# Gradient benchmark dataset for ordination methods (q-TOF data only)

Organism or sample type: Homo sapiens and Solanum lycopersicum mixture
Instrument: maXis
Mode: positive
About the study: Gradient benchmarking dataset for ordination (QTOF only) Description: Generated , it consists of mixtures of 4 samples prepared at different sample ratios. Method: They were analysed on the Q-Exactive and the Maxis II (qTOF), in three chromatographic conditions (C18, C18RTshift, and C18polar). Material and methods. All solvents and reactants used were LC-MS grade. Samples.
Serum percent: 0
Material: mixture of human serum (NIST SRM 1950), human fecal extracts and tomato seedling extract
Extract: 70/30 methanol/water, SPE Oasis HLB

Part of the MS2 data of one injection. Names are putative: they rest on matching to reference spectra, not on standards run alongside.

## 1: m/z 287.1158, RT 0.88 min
strong (>30%): 172.088 [C10H10N3+] 173.109 [C11H13N2+] 198.067 [C11H8N3O+ (C3H7NO2 lost)] 216.077 [C11H10N3O2+ (C3H5NO lost)] 216.114 [C12H14N3O+ (C2HNO2 lost)] 243.089 [C12H11N4O2+ (C2H4O lost)] 287.114 [precursor]
medium (5-30%): 145.076 [C9H9N2+] 157.074 174.111 198.103 [C12H12N3+ (C2H3NO3 lost)] 199.081 200.082 [C11H10N3O+ (C3H5NO2 lost)] 201.099 217.081 244.097 269.100 270.082
Result: C14H15N4O3+; most likely C14H14N4O3 as [M+H]+. No structure assigned. Class: Pteridines and derivatives.
Candidates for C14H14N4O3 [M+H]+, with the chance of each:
10-(2-hydroxyethyl)-7,8-dimethylbenzo[g]pteridine-2,4-dione, Cc1cc2nc3c(=O)[nH]c(=O)nc-3n(CCO)c2cc1C: 0.57
not listed: 0.43

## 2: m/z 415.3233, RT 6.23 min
strong (>30%): 213.165 [C16H21+] 397.311 [C27H41O2+ (H2O lost)]
medium (5-30%): 105.071 [C8H9+] 119.087 [C9H11+] 145.102 [C11H13+] 147.117 [C11H15+] 157.102 [C12H13+] 159.119 161.133 [C12H17+] 173.133 [C13H17+] 199.149 [C15H19+] 215.182 227.179 [C17H23+] 239.182 [C18H23+] 241.196 [C18H25+] 255.213 [C19H27+] 289.216 [C19H29O2+] 398.311
Result: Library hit: trihydroxycholestanoic acid; C27H46O5; [M+H-2H2O]+; CC(CCCC(C)C1CCC2C3C(O)CC4CC(O)CCC4(C)C3CC(O)C12C)C(=O)O.

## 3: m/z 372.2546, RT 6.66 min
strong (>30%): 123.045 [C7H7O2+] 131.049
medium (5-30%): 95.086 [C7H11+] 103.055 [C8H7+] 107.050 [C7H7O+] 124.049 133.067 135.120 137.025 [C7H5O3+] 149.061 [C9H9O2+] 159.083 161.061 [C10H9O2+] 163.076 [C10H11O2+] 175.075 [C11H11O2+] 189.090 299.161
weak (<5%): 145.070 174.067
Result: Ion formula C23H34NO3+; adduct and structure open.

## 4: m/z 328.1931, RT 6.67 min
strong (>30%): 103.055 [C8H7+] 131.049 [C9H7O+]
medium (5-30%): 132.056 152.109 161.061 [C10H9O2+]
weak (<5%): 96.041 124.088 137.060 141.071 190.964 227.105 267.171
Result: Ion formula C20H26NO3+; adduct and structure open. Class: Benzodioxoles.

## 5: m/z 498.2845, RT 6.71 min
strong (>30%): 313.274 [C19H37O3+]
medium (5-30%): 88.039 [C3H6NO2+] 98.986 [H4O4P+] 144.083 155.013 173.021 [C3H10O6P+] 198.974 314.276 326.267 379.313
weak (<5%): 97.104 165.090 239.235 325.282 327.271 335.263 337.291 [C18H42O3P+] 393.237
Result: Ion formula C22H45NO9P+; adduct and structure open. Class: Glycerophospholipids.

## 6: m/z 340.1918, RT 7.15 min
strong (>30%): 103.056 [C8H7+] 112.075 [C6H10NO+] 131.050 [C9H7O+] 164.109 [C10H14NO+] 179.133 [C11H17NO+•]
medium (5-30%): 95.087 [C7H11+] 105.071 [C8H9+] 107.087 [C8H11+] 121.103 [C9H13+] 132.052 133.102 [C10H13+] 138.093 [C8H12NO+] 150.093 [C9H12NO+] 161.062 [C10H9O2+] 165.112 178.124 [C11H16NO+] 189.168 340.192 [precursor]
Result: Ion formula C21H26NO3+; adduct and structure open. Class: Benzodioxoles.

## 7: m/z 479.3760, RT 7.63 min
strong (>30%): 165.092 [C10H13O2+]
medium (5-30%): 95.087 [C7H11+] 109.102 [C8H13+] 135.119 [C10H15+] 149.098 [C10H13O+] 149.135 155.012 163.114 [C11H15O+] 166.096 177.092 [C11H13O2+] 184.074 [C9H12O4+•] 187.113 [C13H15O+] 189.124 191.106 203.108 [C13H15O2+] 205.124 [C13H17O2+] 217.121 231.141 [C15H19O2+]
Result: C29H51O5+; most likely C29H50O5 as [M+H]+. No structure assigned. Class: Prenol lipids.
Candidates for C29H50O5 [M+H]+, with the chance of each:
Cc1c(C)c2c(c(C)c1O)CCC(C)(CCCC(C)CCCC(C)(O)CCC(O)C(C)(C)O)O2: 0.29
Cc1c(C)c2c(c(C)c1O)CCC(C)(CCCC(CO)CCCC(CO)CCCC(C)CO)O2: 0.09
CCC(O)C(O)CCC(C)(O)CCCC(C)CCCC1(C)CCc2c(C)c(O)c(C)c(C)c2O1: 0.08
not listed: 0.54

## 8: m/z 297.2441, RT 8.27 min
strong (>30%): 105.071 [C8H9+] 119.087 [C9H11+] 147.118 [C11H15+]
medium (5-30%): 91.055 [C7H7+] 93.071 [C7H9+] 95.088 107.086 [C8H11+] 109.101 [C8H13+] 121.100 123.082 [C8H11O+] 131.086 [C10H11+] 135.120 145.103 148.124 163.116 173.133 181.160 [C12H21O+] 261.221 [C18H29O+ (2 H2O lost)]
Result: C18H33O3+; most likely C18H32O3 as [M+H]+. No structure assigned.

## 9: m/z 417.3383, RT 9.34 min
strong (>30%): 137.060 [C8H9O2+]
medium (5-30%): 109.065 [C7H9O+] 119.089 165.092 [C10H13O2+] 177.092 [C11H13O2+] 191.109 205.124 [C13H17O2+]
weak (<5%): 95.088 107.086 111.078 131.988 133.104 145.098 151.083 164.985 189.094 295.139 337.208
Result: Ion formula C27H45O3+; adduct and structure open.

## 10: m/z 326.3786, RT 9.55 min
strong (>30%): 186.223 [C12H28N+] 326.379 [precursor]
medium (5-30%): 187.225
weak (<5%): 124.996 144.083 184.208 [C12H26N+] 282.319
Result: [M]+ of C22H48N: Didecyl-dimethylammonium, CCCCCCCCCC[N+](C)(C)CCCCCCCCCC, or an isomer much like it. Class: Organonitrogen compounds.
Candidates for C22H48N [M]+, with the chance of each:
Didecyl-dimethylammonium, CCCCCCCCCC[N+](C)(C)CCCCCCCCCC: 0.48
not listed: 0.52

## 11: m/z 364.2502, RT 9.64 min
strong (>30%): 136.041 [C7H6NO2+] 364.249 [precursor]
medium (5-30%): 92.052 108.045 [C6H6NO+] 110.061 [C6H8NO+] 133.101 [C10H13+] 135.120 137.047 154.050 [C7H8NO3+] 346.236 347.235
weak (<5%): 107.089 136.003 176.978 206.084 [C11H12NO3+] 231.212 [C17H27+] 262.147 [C15H20NO3+] 320.251
Result: Ion formula C21H34NO4+; adduct and structure open.

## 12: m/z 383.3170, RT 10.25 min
strong (>30%): 91.055 [C7H7+] 93.071 [C7H9+] 95.087 [C7H11+] 105.070 [C8H9+] 107.086 [C8H11+] 109.102 [C8H13+] 121.102 [C9H13+] 135.118 [C10H15+] 161.132 [C12H17+]
medium (5-30%): 81.070 [C6H9+] 119.086 122.105 133.101 [C10H13+] 147.117 [C11H15+] 149.135 175.149 [C13H19+] 191.181 [C14H23+] 323.226
Result: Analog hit: Avocadene 2-acetate | C=CCCCCCCCCCCCC(O)CC(CO)OC(C)=O | [M+H]+ | delta +54.0470 | +C4H6. That gives C23H42O4 ([M+H]+). The link is tentative.

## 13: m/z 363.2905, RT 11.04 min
strong (>30%): 93.072 95.088 105.072 119.087 [C9H11+] 121.102 [C9H13+] 131.087 [C10H11+] 135.119 145.102 [C11H13+] 159.119 173.134 [C13H17+] 247.242 285.260 [C21H33+ (C2H6O3 lost)]
medium (5-30%): 91.056 [C7H7+] 107.088 117.071 [C9H9+] 133.102 [C10H13+] 147.119 187.150 [C14H19+]
Result: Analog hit: [12-hydroxy-6-(hydroxymethyl)-10-methyl-2-(4-methylpent-3-enyl)dodeca-2,6,10-trienyl] acetate | CC(=O)OCC(=CCCC(=CCCC(C)=CCO)CO)CCC=C(C)C | [M+H-H2O]+ | delta +16.0313 | +CH4. That gives C23H39O3+. The formula is firmer than the structure.

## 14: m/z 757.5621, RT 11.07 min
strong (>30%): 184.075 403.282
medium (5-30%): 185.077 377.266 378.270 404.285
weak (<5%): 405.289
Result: Not annotated.

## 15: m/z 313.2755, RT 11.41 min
strong (>30%): 81.071 [C6H9+] 95.087 [C7H11+] 105.070 [C8H9+] 107.086 [C8H11+] 109.104 123.117 [C9H15+] 133.104 141.128 [C9H17O+] 147.121 253.254 [C17H33O+ (C2H4O2 lost)]
medium (5-30%): 91.055 [C7H7+] 119.086 [C9H11+] 135.119 169.159 [C11H21O+] 175.148 235.244 [C17H31+ (C2H6O3 lost)] 245.227 [C18H29+ (CH8O3 lost)] 263.238 [C18H31O+ (CH6O2 lost)]
Result: C19H37O3+; most likely C19H36O3 as [M+H]+. No structure assigned. Class: Fatty Acyls.
Candidates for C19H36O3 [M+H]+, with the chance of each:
Methyl 10-oxooctadecanoate, CCCCCCCCC(=O)CCCCCCCCC(=O)OC: 0.10
not listed: 0.90

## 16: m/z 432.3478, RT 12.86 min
strong (>30%): 120.081 [C8H10N+]
medium (5-30%): 103.056 [C8H7+] 121.083 151.078 166.088 [C9H12NO2+]
weak (<5%): 96.091 105.069 107.081 109.091 123.082 131.048 149.058 153.036 153.086 165.094 167.095 197.001 335.194
Result: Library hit: CCCCCCCCCCCCCCCCCC(=O)NC(Cc1ccccc1)C(=O)O; C27H45NO3; [M+H]+. Chain isomers are possible.

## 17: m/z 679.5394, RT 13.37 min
strong (>30%): 538.520 [C34H68NO3+] 539.521
medium (5-30%): 184.076 [C12H10NO+] 312.290 [C19H38NO2+] 326.308 [C20H40NO2+] 520.509 [C34H66NO2+] 540.527
weak (<5%): 185.078 252.273 266.257 270.280 294.276 308.293 309.298 313.295 521.519 538.413 541.526
Result: Ion formula C36H76N2O7P+; adduct and structure open. Class: Organic phosphoric acids and derivatives.

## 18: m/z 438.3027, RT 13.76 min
strong (>30%): 198.056 [C12H8NO2+] 200.073 [C12H10NO2+] 216.067 [C12H10NO3+] 420.289 [C28H38NO2+ (H2O lost)] 438.302 [precursor]
medium (5-30%): 107.081 135.118 [C10H15+] 186.060 187.058 201.073 204.074 212.072 [C13H10NO2+] 214.085 217.075 [C12H11NO3+•] 226.085 237.116 238.086 [C15H12NO2+] 421.290
Result: Ion formula C28H40NO3+; adduct and structure open.

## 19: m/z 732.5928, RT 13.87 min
strong (>30%): 184.074 [C5H15NO4P+] 339.272 [C24H35O+] 414.300 [C19H45NO6P+]
medium (5-30%): 135.119 [C10H15+] 145.104 147.119 149.134 [C11H17+] 158.081 [C7H12NO3+] 161.131 177.130 185.075 201.160 215.181 [C16H23+] 229.160 [C16H21O+] 266.175 [C15H24NO3+] 304.187 321.258 415.307
Result: Level 3: PC O-33:1 | C41H82NO7P | [M+H]+.

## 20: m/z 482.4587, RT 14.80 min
strong (>30%): 208.209 264.268
medium (5-30%): 109.104 123.041 186.149 [C10H20NO2+] 209.209 224.239 [C15H30N+] 226.216 [C14H28NO+] 228.230 236.241 237.257 252.270 [C17H34N+] 253.272 254.247 255.234 [C16H31O2+] 265.273 282.278 283.262
Result: Lipid: Cer 30:1;O2 (C30H59NO3, [M+H]+).

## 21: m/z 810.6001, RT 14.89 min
strong (>30%): 184.075 [C5H15NO4P+] 492.311 [C24H47NO7P+]
medium (5-30%): 185.076 339.266 [C17H40O4P+] 382.204 [C23H28NO4+] 493.313
weak (<5%): 109.105 133.101 177.129 186.076 215.179 236.095 311.279 316.155 321.259 340.277 396.208 494.323
Result: Level 3: PC 38:4 | C46H84NO8P | [M+H]+.

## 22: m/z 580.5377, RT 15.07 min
strong (>30%): 264.270 [C18H34N+]
medium (5-30%): 121.104 252.273 265.271 282.281 [C18H36NO+]
weak (<5%): 115.059 253.277 263.241 544.509 [C36H66NO2+ (2 H2O lost)]
Result: C36H70NO4+; most likely C36H69NO4 as [M+H]+. No structure assigned. Class: Fatty Acyls.

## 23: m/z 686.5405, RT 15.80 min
strong (>30%): 309.258 [C23H33+] 337.251 355.267 [C24H35O2+] 575.492 [C36H65NO4+•]
medium (5-30%): 145.100 147.120 149.131 161.132 173.133 [C13H17+] 227.186 241.157 241.197 [C18H25+] 245.153 310.263 319.245 [C24H31+] 320.255 338.264 [C24H34O+•] 430.297 [C26H40NO4+]
Result: C42H72NO6+; most likely C42H71NO6 as [M+H]+. No structure assigned. Class: Steroids and steroid derivatives.
Candidates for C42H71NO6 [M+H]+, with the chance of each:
CCCCCCCCCCCCCCCC(=O)OC1CCC2(C)C(CCC3C2CC(=O)C2(C)C(C(C)CCC(=O)NCC(=O)O)CCC32)C1 (in silico): 0.18
not listed: 0.82

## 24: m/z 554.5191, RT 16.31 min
strong (>30%): 252.270 [C17H34N+] 264.269 [C18H34N+]
medium (5-30%): 253.275 265.272 282.282 [C18H36NO+] 283.284
weak (<5%): 97.063 109.108 111.009 121.102 195.176 236.233 254.247 254.286 266.271 300.285 376.288 506.497
Result: C34H68NO4+; most likely C34H67NO4 as [M+H]+. No structure assigned.

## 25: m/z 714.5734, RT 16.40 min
strong (>30%): 339.269 [C24H35O+] 414.300 415.301
medium (5-30%): 187.149 [C14H19+] 199.142 201.164 [C15H21+] 215.144 [C15H19O+] 215.176 225.168 229.167 229.195 [C17H25+] 239.184 257.190 278.179 [C16H24NO3+] 320.226 [C19H30NO3+] 321.260 [C24H33+] 322.267 340.271
Result: Ion formula C44H76NO6+; adduct and structure open.
